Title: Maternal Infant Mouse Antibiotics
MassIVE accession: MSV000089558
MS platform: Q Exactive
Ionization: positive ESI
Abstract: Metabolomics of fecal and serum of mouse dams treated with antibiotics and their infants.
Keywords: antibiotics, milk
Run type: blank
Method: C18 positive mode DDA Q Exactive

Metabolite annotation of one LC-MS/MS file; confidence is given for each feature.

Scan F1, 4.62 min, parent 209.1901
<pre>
55.0548:4% [C4H7+]
57.0705:13% [C4H9+]
59.0497:10% [C3H7O+]
69.0704:7% [C5H9+]
81.0702:4% [C6H9+]
83.0858:11% [C6H11+]
84.9598:4%
85.0650:5% [C5H9O+]
93.0701:5% [C7H9+]
95.0857:31% [C7H11+]
97.0649:6% [C6H9O+]
105.0337:8%
107.0856:13% [C8H11+]
109.1014:11% [C8H13+]
111.0806:9% [C7H11O+]
121.1013:8% [C9H13+]
125.0963:25% [C8H13O+]
135.1170:21% [C10H15+]
139.1120:5% [C9H15O+]
149.0600:13%
151.1483:5% [C11H19+]
153.0913:4%
153.1277:36% [C10H17O+]
154.1309:5%
167.1432:8% [C11H19O+]
168.0769:4%
192.1022:4%
209.1903:100% [C14H25O+ (precursor)]
</pre>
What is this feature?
Ion formula C14H25O+; adduct and structure open. Estimated probability 1.00.

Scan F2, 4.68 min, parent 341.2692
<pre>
89.0598:32%
105.0337:60% [C7H5O+]
107.0856:4%
109.1013:3%
113.0961:4%
133.0861:20%
135.1169:4% [C10H15+]
163.0755:100% [C10H11O2+]
</pre>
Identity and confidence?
Best ion formula, uncertain: C20H37O4+. Another ion of the same compound would help confirm this. Estimated probability 0.85.

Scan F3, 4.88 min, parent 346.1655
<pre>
62.9613:5%
63.9033:5%
67.0499:5%
83.0857:6% [C6H11+]
87.9224:6%
95.0857:15% [C7H11+]
99.0442:6% [C5H7O2+]
105.0336:10% [C7H5O+]
107.0858:9% [C8H11+]
109.1013:7% [C8H13+]
121.1016:8% [C9H13+]
135.1171:16% [C10H15+]
149.0600:100% [C9H9O2+]
149.1330:7% [C11H17+]
150.0631:7%
163.0761:7% [C10H11O2+]
172.0650:6%
178.0683:6%
192.8100:6%
255.8819:17%
283.8770:17%
339.2259:6%
</pre>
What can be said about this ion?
Ion formula C19H24NO5+; adduct and structure open. Estimated probability 0.95.

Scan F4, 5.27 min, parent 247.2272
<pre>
57.0705:56% [C4H9+]
71.0859:51% [C5H11+]
85.1014:43% [C6H13+]
86.1047:3%
89.0599:100%
90.0632:4%
107.0704:58% [C4H11O3+]
124.0872:17%
</pre>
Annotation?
Ion formula C14H31O3+; adduct and structure open. Class: Organooxygen compounds. Estimated probability 1.00.

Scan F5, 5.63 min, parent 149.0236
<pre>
65.0390:4% [C5H5+]
67.9352:3%
68.9825:1%
73.0010:1%
82.0140:2%
87.0027:1%
88.0395:1%
93.0336:1% [C6H5O+]
100.0246:6%
102.0915:1%
105.0034:2%
105.0337:31% [C7H5O+]
106.0370:1%
110.0089:2%
111.0441:2%
118.0350:1%
120.9493:1%
120.9651:3%
121.0286:19% [C7H5O2+]
121.0397:3%
121.9666:3%
122.9649:1%
123.9645:2%
126.9724:3%
128.0194:16%
144.9826:1%
146.0303:2%
149.0236:100% [C8H5O3+ (precursor)]
</pre>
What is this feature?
Ion formula C8H5O3+; adduct and structure open. Estimated probability 1.00.

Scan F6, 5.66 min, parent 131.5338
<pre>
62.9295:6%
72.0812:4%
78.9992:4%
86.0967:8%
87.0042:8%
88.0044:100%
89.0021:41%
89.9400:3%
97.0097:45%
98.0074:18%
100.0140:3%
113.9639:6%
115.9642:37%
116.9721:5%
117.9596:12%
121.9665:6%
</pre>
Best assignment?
Unknown.

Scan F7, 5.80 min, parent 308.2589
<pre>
85.0650:100% [C5H9O+]
86.0683:6%
109.1013:3%
113.0598:45% [C6H9O2+]
135.1170:4%
199.1484:15%
213.1638:3%
215.1799:6% [C16H23+]
231.2112:5% [C17H27+]
255.2110:42% [C19H27+]
256.2143:8%
273.2216:24% [C19H29O+]
274.2247:5%
291.2319:7% [C19H31O2+]
</pre>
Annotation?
Likely formula C19H30O2 ([M+NH4]+, ion C19H34NO2+). Estimated probability 0.95.
Structure candidates for C19H30O2 [M+NH4]+, most likely first: 11% Androsterone, CC12CCC3C(CCC4CC(O)CCC43C)C1CCC2=O; 11% 3-Hydroxyandrostan-16-one, CC12CCC3C(CCC4CC(O)CCC43C)C1CC(=O)C2; 78% not listed

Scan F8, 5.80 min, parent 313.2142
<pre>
57.0704:2%
91.0544:4% [C7H7+]
105.0336:9% [C7H5O+]
149.0600:72% [C9H9O2+]
279.2325:3%
313.2142:100% [C19H30NaO2+ (precursor)]
</pre>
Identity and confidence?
Ion formula C19H30NaO2+; adduct and structure open. Another ion of the same compound would help confirm this. Estimated probability 0.95.
